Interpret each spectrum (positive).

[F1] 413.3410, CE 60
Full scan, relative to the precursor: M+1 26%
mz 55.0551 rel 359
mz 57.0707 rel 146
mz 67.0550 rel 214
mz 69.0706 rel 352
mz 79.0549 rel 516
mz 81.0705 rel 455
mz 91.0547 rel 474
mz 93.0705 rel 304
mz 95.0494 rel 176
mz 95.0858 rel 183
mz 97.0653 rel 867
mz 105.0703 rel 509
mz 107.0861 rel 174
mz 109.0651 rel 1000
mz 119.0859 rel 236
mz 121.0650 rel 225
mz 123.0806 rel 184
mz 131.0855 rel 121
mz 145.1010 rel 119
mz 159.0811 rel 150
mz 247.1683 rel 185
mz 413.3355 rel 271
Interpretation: Likely formula C28H44O2 ([M+H]+, ion C28H45O2+). Class: Steroids and steroid derivatives. Confidence 0.78. Elutes at 12.9 min.
Ranked candidates for C28H44O2 [M+H]+: C=C(CCC(C)C1CCC2C3CCC4=CC(=O)CCC4(C)C3CC(O)C12C)C(C)C (in silico) (9%) | CC(C)C(C)C=CC(C)C1CCC2C3CC=C4CC(=O)CCC4(C)C3C(O)CC12C (in silico) (3%) | other (88%)
Annotated peaks: m/z 159.0811 C11H11O+ | m/z 145.1010 C11H13+ | m/z 131.0855 C10H11+ | m/z 123.0806 C8H11O+ | m/z 121.0650 C8H9O+ | m/z 119.0859 C9H11+ | m/z 109.0651 C7H9O+ | m/z 107.0861 C8H11+ | m/z 105.0703 C8H9+ | m/z 97.0653 C6H9O+ | m/z 95.0858 C7H11+ | m/z 95.0494 C6H7O+ | m/z 93.0705 C7H9+ | m/z 91.0547 C7H7+ | m/z 81.0705 C6H9+ | m/z 79.0549 C6H7+ | m/z 69.0706 C5H9+ | m/z 67.0550 C5H7+ | m/z 57.0707 C4H9+ | m/z 55.0551 C4H7+

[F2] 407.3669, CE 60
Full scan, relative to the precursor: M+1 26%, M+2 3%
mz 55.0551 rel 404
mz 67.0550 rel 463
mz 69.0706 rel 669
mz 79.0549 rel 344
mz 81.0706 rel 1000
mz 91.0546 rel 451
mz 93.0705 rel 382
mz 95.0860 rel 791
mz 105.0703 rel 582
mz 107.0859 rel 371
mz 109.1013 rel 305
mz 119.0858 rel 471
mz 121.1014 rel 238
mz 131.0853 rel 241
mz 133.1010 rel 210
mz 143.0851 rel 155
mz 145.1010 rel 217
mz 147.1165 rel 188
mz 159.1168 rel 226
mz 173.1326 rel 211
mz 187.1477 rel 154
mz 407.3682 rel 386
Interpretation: Ion formula C30H47+; adduct and structure open. Confidence 0.91. Elutes at 12.6 min.
Annotated peaks: m/z 407.3682 C30H47+ (precursor) | m/z 173.1326 C13H17+ | m/z 159.1168 C12H15+ | m/z 147.1165 C11H15+ | m/z 145.1010 C11H13+ | m/z 133.1010 C10H13+ | m/z 131.0853 C10H11+ | m/z 121.1014 C9H13+ | m/z 119.0858 C9H11+ | m/z 109.1013 C8H13+ | m/z 107.0859 C8H11+ | m/z 105.0703 C8H9+ | m/z 95.0860 C7H11+ | m/z 93.0705 C7H9+ | m/z 91.0546 C7H7+ | m/z 81.0706 C6H9+ | m/z 79.0549 C6H7+ | m/z 69.0706 C5H9+ | m/z 67.0550 C5H7+ | m/z 55.0551 C4H7+

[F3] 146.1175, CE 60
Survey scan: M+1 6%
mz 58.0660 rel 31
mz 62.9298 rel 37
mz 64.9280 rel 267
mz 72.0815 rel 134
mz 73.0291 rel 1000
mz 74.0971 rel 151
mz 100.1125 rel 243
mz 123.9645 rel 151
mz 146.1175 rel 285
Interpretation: Ion formula C7H16NO2+; adduct and structure open. Confidence 1.00. Elutes at 12.7 min.
Annotated peaks: m/z 146.1175 C7H16NO2+ (precursor) | m/z 100.1125 C6H14N+ | m/z 74.0971 C4H12N+ | m/z 73.0291 C3H5O2+ | m/z 72.0815 C4H10N+

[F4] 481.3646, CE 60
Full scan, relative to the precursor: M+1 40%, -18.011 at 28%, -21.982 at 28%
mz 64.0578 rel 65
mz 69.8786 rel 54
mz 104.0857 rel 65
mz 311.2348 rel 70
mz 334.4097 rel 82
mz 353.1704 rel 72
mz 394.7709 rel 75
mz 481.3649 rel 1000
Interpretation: Not annotated. Elutes at 12.7 min.

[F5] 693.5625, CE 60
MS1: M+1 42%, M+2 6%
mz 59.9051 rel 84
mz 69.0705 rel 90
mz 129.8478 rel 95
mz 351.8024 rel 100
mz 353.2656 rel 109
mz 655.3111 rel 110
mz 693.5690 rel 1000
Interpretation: Unknown. Elutes at 12.7 min.

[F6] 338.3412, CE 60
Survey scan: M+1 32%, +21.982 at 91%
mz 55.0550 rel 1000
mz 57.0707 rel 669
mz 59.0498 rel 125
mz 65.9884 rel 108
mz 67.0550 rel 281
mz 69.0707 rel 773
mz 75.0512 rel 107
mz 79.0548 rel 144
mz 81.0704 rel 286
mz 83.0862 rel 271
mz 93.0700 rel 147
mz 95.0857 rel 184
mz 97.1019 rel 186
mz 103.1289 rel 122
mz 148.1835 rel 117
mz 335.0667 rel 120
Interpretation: Ion formula C22H44NO+; adduct and structure open. Confidence 1.00. Elutes at 12.6 min.
Annotated peaks: m/z 97.1019 C7H13+ | m/z 95.0857 C7H11+ | m/z 93.0700 C7H9+ | m/z 83.0862 C6H11+ | m/z 81.0704 C6H9+ | m/z 79.0548 C6H7+ | m/z 69.0707 C5H9+ | m/z 67.0550 C5H7+ | m/z 59.0498 C3H7O+ | m/z 57.0707 C4H9+ | m/z 55.0550 C4H7+

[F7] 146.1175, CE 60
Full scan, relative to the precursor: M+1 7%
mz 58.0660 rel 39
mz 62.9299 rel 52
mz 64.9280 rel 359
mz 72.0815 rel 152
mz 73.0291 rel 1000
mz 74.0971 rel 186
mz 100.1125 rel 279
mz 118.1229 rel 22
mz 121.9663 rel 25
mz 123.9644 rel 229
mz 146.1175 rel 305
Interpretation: Ion formula C7H16NO2+; adduct and structure open. Confidence 1.00. Elutes at 12.5 min.
Annotated peaks: m/z 146.1175 C7H16NO2+ (precursor) | m/z 100.1125 C6H14N+ | m/z 74.0971 C4H12N+ | m/z 73.0291 C3H5O2+ | m/z 72.0815 C4H10N+

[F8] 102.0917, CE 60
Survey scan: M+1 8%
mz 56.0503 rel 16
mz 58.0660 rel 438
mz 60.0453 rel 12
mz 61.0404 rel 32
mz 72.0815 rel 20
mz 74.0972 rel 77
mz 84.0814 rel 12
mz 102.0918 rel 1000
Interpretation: Ion formula C5H12NO+; adduct and structure open. Confidence 1.00. Elutes at 12.5 min.
Annotated peaks: m/z 102.0918 C5H12NO+ (precursor) | m/z 74.0972 C4H12N+ | m/z 72.0815 C4H10N+ | m/z 58.0660 C3H8N+

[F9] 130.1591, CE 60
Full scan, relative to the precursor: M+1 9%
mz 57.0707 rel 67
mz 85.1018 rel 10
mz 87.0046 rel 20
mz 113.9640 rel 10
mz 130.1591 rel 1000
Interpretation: Ion formula C8H20N+; adduct and structure open. Class: Organonitrogen compounds. Confidence 0.95. Elutes at 12.6 min.
Annotated peaks: m/z 130.1591 C8H20N+ (precursor) | m/z 85.1018 C6H13+ | m/z 57.0707 C4H9+

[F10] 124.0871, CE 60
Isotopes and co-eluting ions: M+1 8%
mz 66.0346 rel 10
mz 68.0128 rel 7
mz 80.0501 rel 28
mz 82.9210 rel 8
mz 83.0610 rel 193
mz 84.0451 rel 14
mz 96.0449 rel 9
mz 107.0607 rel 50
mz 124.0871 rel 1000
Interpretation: Ion formula C6H10N3+; adduct and structure open. Class: Diazines. Confidence 1.00. Elutes at 12.6 min.
Annotated peaks: m/z 124.0871 C6H10N3+ (precursor) | m/z 107.0607 C6H7N2+ | m/z 83.0610 C4H7N2+ | m/z 80.0501 C5H6N+ | m/z 66.0346 C4H4N+

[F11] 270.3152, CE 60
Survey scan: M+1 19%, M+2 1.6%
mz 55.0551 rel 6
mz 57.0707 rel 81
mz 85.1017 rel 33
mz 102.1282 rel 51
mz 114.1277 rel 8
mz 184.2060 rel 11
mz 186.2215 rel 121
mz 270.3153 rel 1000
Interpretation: Ion formula C18H40N+; adduct and structure open. Class: Organonitrogen compounds. Confidence 1.00. Elutes at 12.9 min.
Annotated peaks: m/z 270.3153 C18H40N+ (precursor) | m/z 186.2215 C12H28N+ | m/z 184.2060 C12H26N+ | m/z 114.1277 C7H16N+ | m/z 102.1282 C6H16N+ | m/z 85.1017 C6H13+ | m/z 57.0707 C4H9+ | m/z 55.0551 C4H7+

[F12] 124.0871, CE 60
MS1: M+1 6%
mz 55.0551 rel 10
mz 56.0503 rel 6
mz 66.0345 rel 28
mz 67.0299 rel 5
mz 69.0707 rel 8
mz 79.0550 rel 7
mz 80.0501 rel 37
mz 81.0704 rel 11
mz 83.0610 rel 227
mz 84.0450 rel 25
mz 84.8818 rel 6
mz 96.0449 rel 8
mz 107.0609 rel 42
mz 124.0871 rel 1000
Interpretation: Ion formula C6H10N3+; adduct and structure open. Class: Diazines. Confidence 1.00. Elutes at 12.9 min.
Annotated peaks: m/z 124.0871 C6H10N3+ (precursor) | m/z 107.0609 C6H7N2+ | m/z 83.0610 C4H7N2+ | m/z 80.0501 C5H6N+ | m/z 66.0345 C4H4N+ | m/z 55.0551 C4H7+

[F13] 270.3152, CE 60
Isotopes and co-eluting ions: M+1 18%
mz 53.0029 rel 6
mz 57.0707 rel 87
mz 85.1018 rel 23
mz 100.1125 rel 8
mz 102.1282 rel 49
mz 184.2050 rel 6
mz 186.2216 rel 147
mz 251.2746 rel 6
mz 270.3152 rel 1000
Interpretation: Ion formula C18H40N+; adduct and structure open. Class: Organonitrogen compounds. Confidence 1.00. Elutes at 12.5 min.
Annotated peaks: m/z 270.3152 C18H40N+ (precursor) | m/z 186.2216 C12H28N+ | m/z 102.1282 C6H16N+ | m/z 100.1125 C6H14N+ | m/z 85.1018 C6H13+ | m/z 57.0707 C4H9+

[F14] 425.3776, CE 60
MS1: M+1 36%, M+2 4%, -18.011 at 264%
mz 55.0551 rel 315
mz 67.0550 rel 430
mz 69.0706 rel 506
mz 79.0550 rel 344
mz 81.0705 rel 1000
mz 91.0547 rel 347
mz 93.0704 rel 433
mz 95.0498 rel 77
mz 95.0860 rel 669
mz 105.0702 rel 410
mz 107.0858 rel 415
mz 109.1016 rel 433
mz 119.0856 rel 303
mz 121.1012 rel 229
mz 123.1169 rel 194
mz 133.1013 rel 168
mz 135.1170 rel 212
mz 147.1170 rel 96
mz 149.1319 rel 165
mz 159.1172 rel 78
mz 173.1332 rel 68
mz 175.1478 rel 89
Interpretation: Ion formula C30H49O+; adduct and structure open. Confidence 1.00. Elutes at 12.6 min.
Annotated peaks: m/z 175.1478 C13H19+ | m/z 173.1332 C13H17+ | m/z 159.1172 C12H15+ | m/z 147.1170 C11H15+ | m/z 135.1170 C10H15+ | m/z 133.1013 C10H13+ | m/z 123.1169 C9H15+ | m/z 121.1012 C9H13+ | m/z 119.0856 C9H11+ | m/z 109.1016 C8H13+ | m/z 107.0858 C8H11+ | m/z 105.0702 C8H9+ | m/z 95.0860 C7H11+ | m/z 95.0498 C6H7O+ | m/z 93.0704 C7H9+ | m/z 91.0547 C7H7+ | m/z 81.0705 C6H9+ | m/z 79.0550 C6H7+ | m/z 69.0706 C5H9+ | m/z 67.0550 C5H7+ | m/z 55.0551 C4H7+

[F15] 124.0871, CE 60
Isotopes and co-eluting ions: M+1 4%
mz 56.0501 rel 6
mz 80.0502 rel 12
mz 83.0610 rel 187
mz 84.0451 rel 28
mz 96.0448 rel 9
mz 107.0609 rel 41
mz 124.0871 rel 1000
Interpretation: Ion formula C6H10N3+; adduct and structure open. Confidence 1.00. Elutes at 12.4 min.
Annotated peaks: m/z 124.0871 C6H10N3+ (precursor) | m/z 107.0609 C6H7N2+ | m/z 83.0610 C4H7N2+ | m/z 80.0502 C5H6N+

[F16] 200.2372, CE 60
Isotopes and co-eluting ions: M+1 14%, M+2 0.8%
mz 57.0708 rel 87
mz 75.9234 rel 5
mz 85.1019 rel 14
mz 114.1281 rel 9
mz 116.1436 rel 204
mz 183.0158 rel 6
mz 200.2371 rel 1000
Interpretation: Ion formula C13H30N+; adduct and structure open. Confidence 1.00. Elutes at 12.8 min.
Annotated peaks: m/z 200.2371 C13H30N+ (precursor) | m/z 116.1436 C7H18N+ | m/z 114.1281 C7H16N+ | m/z 85.1019 C6H13+ | m/z 57.0708 C4H9+

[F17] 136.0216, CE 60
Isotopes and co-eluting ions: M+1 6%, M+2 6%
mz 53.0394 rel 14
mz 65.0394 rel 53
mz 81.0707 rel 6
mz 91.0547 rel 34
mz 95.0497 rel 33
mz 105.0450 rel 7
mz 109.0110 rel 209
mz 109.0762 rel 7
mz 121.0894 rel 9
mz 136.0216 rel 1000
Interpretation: Ion formula C7H6NS+; adduct and structure open. Class: Benzothiazoles. Confidence 1.00. Elutes at 12.7 min.
Annotated peaks: m/z 136.0216 C7H6NS+ (precursor) | m/z 109.0110 C6H5S+ | m/z 65.0394 C5H5+

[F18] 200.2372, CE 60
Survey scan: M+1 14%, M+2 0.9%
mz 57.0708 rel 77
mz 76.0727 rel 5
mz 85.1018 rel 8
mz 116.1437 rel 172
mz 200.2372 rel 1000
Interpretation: Ion formula C13H30N+; adduct and structure open. Class: Organonitrogen compounds. Confidence 0.99. Elutes at 12.6 min.
Annotated peaks: m/z 200.2372 C13H30N+ (precursor) | m/z 116.1437 C7H18N+ | m/z 85.1018 C6H13+ | m/z 57.0708 C4H9+

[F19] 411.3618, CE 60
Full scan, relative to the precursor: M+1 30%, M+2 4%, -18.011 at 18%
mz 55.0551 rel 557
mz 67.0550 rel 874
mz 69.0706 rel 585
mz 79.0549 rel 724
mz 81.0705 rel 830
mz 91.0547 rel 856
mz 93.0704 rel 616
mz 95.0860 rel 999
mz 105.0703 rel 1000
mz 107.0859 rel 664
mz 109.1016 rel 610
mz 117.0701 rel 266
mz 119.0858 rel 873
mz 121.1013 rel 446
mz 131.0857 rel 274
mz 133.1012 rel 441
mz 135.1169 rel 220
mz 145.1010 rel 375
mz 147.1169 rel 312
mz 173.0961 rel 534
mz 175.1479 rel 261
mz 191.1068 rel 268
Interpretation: Ion formula C29H47O+; adduct and structure open. Confidence 1.00. Elutes at 12.5 min.
Annotated peaks: m/z 175.1479 C13H19+ | m/z 173.0961 C12H13O+ | m/z 147.1169 C11H15+ | m/z 145.1010 C11H13+ | m/z 135.1169 C10H15+ | m/z 133.1012 C10H13+ | m/z 131.0857 C10H11+ | m/z 121.1013 C9H13+ | m/z 119.0858 C9H11+ | m/z 117.0701 C9H9+ | m/z 109.1016 C8H13+ | m/z 107.0859 C8H11+ | m/z 105.0703 C8H9+ | m/z 95.0860 C7H11+ | m/z 93.0704 C7H9+ | m/z 91.0547 C7H7+ | m/z 81.0705 C6H9+ | m/z 79.0549 C6H7+ | m/z 69.0706 C5H9+ | m/z 67.0550 C5H7+ | m/z 55.0551 C4H7+

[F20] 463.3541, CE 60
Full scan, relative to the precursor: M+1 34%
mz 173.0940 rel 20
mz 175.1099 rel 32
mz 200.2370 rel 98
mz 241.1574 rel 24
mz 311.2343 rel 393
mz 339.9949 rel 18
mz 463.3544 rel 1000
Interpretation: No confident match or formula. Elutes at 12.9 min.

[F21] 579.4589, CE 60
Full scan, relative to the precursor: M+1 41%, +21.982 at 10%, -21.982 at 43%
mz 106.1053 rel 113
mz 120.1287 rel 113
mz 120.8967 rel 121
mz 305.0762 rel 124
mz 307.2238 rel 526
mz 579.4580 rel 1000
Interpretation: Unknown. Elutes at 12.8 min.

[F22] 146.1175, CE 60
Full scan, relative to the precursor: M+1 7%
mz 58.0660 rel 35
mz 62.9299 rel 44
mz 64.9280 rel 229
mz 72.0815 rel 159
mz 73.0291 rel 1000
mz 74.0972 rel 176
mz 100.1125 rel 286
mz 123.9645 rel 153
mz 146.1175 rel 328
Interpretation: Ion formula C7H16NO2+; adduct and structure open. Confidence 1.00. Elutes at 12.9 min.
Annotated peaks: m/z 146.1175 C7H16NO2+ (precursor) | m/z 100.1125 C6H14N+ | m/z 74.0972 C4H12N+ | m/z 73.0291 C3H5O2+ | m/z 72.0815 C4H10N+

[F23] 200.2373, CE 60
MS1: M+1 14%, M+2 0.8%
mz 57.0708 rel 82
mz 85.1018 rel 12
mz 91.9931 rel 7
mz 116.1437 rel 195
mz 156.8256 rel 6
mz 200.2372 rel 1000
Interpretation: Ion formula C13H30N+; adduct and structure open. Class: Organonitrogen compounds. Confidence 0.99. Elutes at 12.4 min.
Annotated peaks: m/z 200.2372 C13H30N+ (precursor) | m/z 116.1437 C7H18N+ | m/z 85.1018 C6H13+ | m/z 57.0708 C4H9+

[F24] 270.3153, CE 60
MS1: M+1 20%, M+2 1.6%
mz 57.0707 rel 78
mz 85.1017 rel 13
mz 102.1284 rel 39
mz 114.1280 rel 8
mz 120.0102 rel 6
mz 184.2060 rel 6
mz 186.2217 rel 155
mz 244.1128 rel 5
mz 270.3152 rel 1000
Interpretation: Ion formula C18H40N+; adduct and structure open. Class: Organonitrogen compounds. Confidence 1.00. Elutes at 12.7 min.
Annotated peaks: m/z 270.3152 C18H40N+ (precursor) | m/z 186.2217 C12H28N+ | m/z 114.1280 C7H16N+ | m/z 102.1284 C6H16N+ | m/z 85.1017 C6H13+ | m/z 57.0707 C4H9+

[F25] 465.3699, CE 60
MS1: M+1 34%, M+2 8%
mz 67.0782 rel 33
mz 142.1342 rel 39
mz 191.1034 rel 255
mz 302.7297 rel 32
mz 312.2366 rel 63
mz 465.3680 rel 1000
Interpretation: Unassigned. Elutes at 12.9 min.

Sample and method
Organism: Rattus norvegicus
MS platform: Thermo Q Exactive Orbitrap
Time: 2 weeks
Dose: 100 mg/kg body weight
Health: CCl4-induced liver fibrosis
Material: feces
Run details: sample source: Sily
Project: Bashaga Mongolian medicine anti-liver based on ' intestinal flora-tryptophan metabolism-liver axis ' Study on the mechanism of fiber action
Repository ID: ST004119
